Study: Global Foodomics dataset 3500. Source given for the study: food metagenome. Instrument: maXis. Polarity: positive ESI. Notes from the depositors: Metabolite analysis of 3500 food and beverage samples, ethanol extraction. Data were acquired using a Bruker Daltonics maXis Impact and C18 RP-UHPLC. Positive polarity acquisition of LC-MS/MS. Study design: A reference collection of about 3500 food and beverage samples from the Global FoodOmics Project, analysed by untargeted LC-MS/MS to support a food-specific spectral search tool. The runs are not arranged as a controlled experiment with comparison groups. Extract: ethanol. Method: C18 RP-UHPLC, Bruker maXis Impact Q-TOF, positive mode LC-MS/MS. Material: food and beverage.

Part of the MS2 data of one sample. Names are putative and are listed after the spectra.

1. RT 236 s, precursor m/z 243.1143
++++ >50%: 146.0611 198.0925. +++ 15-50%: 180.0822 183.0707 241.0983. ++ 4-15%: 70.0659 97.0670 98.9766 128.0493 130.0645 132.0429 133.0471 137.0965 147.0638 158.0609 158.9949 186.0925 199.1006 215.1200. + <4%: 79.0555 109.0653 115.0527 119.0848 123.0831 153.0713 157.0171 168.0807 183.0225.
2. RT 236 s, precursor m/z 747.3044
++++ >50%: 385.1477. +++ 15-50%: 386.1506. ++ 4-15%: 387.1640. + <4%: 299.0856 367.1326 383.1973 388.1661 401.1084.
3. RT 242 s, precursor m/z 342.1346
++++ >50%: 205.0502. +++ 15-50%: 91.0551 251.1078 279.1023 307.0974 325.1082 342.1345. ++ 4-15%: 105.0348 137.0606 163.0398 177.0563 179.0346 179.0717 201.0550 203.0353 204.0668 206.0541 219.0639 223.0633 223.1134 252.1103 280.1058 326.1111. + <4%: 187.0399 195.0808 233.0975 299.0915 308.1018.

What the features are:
1 (243.1143): Ion C14H15N2O2+, likely [M+H]+ of C14H14N2O2; structure open.
Peak assignments: 70.0659 C4H8N+ | 128.0493 C9H6N+ | 146.0611 C9H8NO+ | 158.0609 C10H8NO+ | 180.0822 C13H10N+ | 186.0925 C12H12NO+ | 198.0925 C13H12NO+ | 215.1200 C13H15N2O+
2 (747.3044): No confident match or formula.
3 (342.1346): Composition C19H20NO5+; not identified further.
Peak assignments: 91.0551 C7H7+ | 105.0348 C7H5O+ | 137.0606 C8H9O2+ | 163.0398 C9H7O3+ | 177.0563 C10H9O3+ | 179.0346 C9H7O4+ | 179.0717 C10H11O3+ | 201.0550 C12H9O3+ | 203.0353 C11H7O4+ | 204.0668 C11H10NO3+ | 205.0502 C11H9O4+ | 223.1134 C16H15O+ | 251.1078 C17H15O2+ | 279.1023 C18H15O3+ | 307.0974 C19H15O4+ | 325.1082 C19H17O5+ | 342.1345 precursor
